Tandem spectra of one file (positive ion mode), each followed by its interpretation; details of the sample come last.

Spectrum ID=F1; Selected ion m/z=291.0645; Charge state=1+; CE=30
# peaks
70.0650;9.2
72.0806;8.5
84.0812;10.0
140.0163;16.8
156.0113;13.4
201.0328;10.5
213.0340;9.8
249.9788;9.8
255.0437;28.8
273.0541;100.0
Ion C10H15N2O6S+, likely [M+H]+ of C10H14N2O6S; structure open. Likely class: Carboxylic acids and derivatives. Confidence 0.97. tR 212 s.
Peak formulas, by exact mass: 70.0650 C4H8N+; 72.0806 C4H10N+; 84.0812 C5H10N+; 140.0163 C6H6NOS+; 156.0113 C6H6NO2S+; 201.0328 C7H9N2O3S+ (C3H6O3 lost); 213.0340 C8H9N2O3S+ (C2H6O3 lost); 255.0437 C10H11N2O4S+ (2 H2O lost); 273.0541 C10H13N2O5S+ (H2O lost)

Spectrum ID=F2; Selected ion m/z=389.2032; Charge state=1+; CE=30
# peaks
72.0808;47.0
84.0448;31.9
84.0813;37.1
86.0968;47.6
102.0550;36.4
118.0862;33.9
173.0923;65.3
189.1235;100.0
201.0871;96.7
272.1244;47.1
Ion C16H29N4O7+, likely [M+H]+ of C16H28N4O7; structure open. Likely class: Polypeptides. Confidence 1.00. tR 212 s.
Peak formulas, by exact mass: 72.0808 C4H10N+; 84.0448 C4H6NO+; 84.0813 C5H10N+; 86.0968 C5H12N+; 102.0550 C4H8NO2+; 118.0862 C5H12NO2+; 173.0923 C7H13N2O3+; 189.1235 C8H17N2O3+; 201.0871 C8H13N2O4+; 272.1244 C11H18N3O5+

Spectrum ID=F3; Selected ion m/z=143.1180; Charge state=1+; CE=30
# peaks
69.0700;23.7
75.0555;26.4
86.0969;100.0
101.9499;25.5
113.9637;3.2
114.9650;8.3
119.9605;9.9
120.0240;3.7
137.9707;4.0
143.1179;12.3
Composition C7H15N2O+; not identified further. Likely class: Carboxylic acids and derivatives. Confidence 1.00. tR 212 s.
Peak formulas, by exact mass: 69.0700 C5H9+ (C2H6N2O lost); 75.0555 C2H7N2O+ (C5H8 lost); 86.0969 C5H12N+ (C2H3NO lost); 143.1179 C7H15N2O+ precursor

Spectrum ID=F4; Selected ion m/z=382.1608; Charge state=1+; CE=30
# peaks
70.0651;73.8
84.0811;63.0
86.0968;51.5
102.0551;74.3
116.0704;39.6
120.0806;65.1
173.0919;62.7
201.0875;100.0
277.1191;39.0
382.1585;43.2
Ion C17H24N3O7+, likely [M+H]+ of C17H23N3O7; structure open. Confidence 0.94. tR 213 s.
Peak formulas, by exact mass: 70.0651 C4H8N+; 84.0811 C5H10N+; 86.0968 C5H12N+; 102.0551 C4H8NO2+; 116.0704 C5H10NO2+; 120.0806 C8H10N+; 173.0919 C7H13N2O3+; 201.0875 C8H13N2O4+; 277.1191 C14H17N2O4+; 382.1585 C17H24N3O7+ precursor
Ranked candidates for C17H23N3O7 [M+H]+: 0.49 Glu-Ala-Tyr, CC(NC(=O)C(N)CCC(=O)O)C(=O)NC(Cc1ccc(O)cc1)C(=O)O; 0.09 Ala-Glu-Tyr, CC(N)C(=O)NC(CCC(=O)O)C(=O)NC(Cc1ccc(O)cc1)C(=O)O; 0.42 something else

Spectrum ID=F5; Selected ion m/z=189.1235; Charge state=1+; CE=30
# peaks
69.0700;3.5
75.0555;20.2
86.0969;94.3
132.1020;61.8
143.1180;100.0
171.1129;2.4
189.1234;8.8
Composition C8H17N2O3+; not identified further. Likely class: Carboxylic acids and derivatives. Confidence 1.00. tR 213 s.
Peak formulas, by exact mass: 75.0555 C2H7N2O+; 86.0969 C5H12N+; 132.1020 C6H14NO2+ (C2H3NO lost); 143.1180 C7H15N2O+ (CH2O2 lost); 189.1234 C8H17N2O3+ precursor

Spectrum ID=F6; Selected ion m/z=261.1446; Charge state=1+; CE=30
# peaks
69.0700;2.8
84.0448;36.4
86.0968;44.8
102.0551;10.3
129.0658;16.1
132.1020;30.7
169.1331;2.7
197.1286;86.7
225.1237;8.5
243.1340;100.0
Ion C11H21N2O5+, likely [M+H]+ of C11H20N2O5; structure open. Likely class: Carboxylic acids and derivatives. Confidence 0.97. tR 213 s.
Peak formulas, by exact mass: 84.0448 C4H6NO+; 86.0968 C5H12N+; 102.0551 C4H8NO2+; 129.0658 C5H9N2O2+; 132.1020 C6H14NO2+; 197.1286 C10H17N2O2+ (CH2O2 + H2O lost); 225.1237 C11H17N2O3+ (2 H2O lost); 243.1340 C11H19N2O4+ (H2O lost)
Ranked candidates for C11H20N2O5 [M+H]+: 0.43 glutamylisoleucine, CCC(C)C(NC(=O)C(N)CCC(=O)O)C(=O)O; 0.03 Glu-Leu, CC(C)CC(NC(=O)C(N)CCC(=O)O)C(=O)O; 0.03 gamma-Glu-Ile, CCC(C)C(NC(=O)CCC(N)C(=O)O)C(=O)O; 0.51 something else

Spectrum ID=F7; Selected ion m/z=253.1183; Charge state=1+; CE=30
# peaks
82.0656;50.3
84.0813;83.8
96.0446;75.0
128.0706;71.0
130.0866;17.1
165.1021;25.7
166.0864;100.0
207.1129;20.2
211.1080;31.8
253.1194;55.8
Composition C12H17N2O4+; not identified further. Likely class: Carboxylic acids and derivatives. Confidence 0.99. tR 214 s.
Peak formulas, by exact mass: 82.0656 C5H8N+; 84.0813 C5H10N+; 96.0446 C5H6NO+; 128.0706 C6H10NO2+; 130.0866 C6H12NO2+; 165.1021 C9H13N2O+ (C3H4O3 lost); 166.0864 C9H12NO2+ (C3H5NO2 lost); 207.1129 C11H15N2O2+ (CH2O2 lost); 211.1080 C10H15N2O3+ (C2H2O lost); 253.1194 C12H17N2O4+ precursor

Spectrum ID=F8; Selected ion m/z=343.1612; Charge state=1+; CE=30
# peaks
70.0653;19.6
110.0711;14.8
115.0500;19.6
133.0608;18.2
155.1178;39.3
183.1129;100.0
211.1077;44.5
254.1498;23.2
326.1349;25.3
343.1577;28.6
Composition C14H23N4O6+; not identified further. Confidence 0.95. tR 214 s.
Peak formulas, by exact mass: 70.0653 C4H8N+; 110.0711 C5H8N3+; 115.0500 C4H7N2O2+; 133.0608 C4H9N2O3+; 155.1178 C8H15N2O+; 183.1129 C9H15N2O2+; 211.1077 C10H15N2O3+; 254.1498 C12H20N3O3+ (C2H3NO3 lost); 326.1349 C14H20N3O6+ (NH3 lost); 343.1577 C14H23N4O6+ precursor

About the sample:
MS platform: Thermo Q Exactive Orbitrap
Run type: pooled QC
Sample: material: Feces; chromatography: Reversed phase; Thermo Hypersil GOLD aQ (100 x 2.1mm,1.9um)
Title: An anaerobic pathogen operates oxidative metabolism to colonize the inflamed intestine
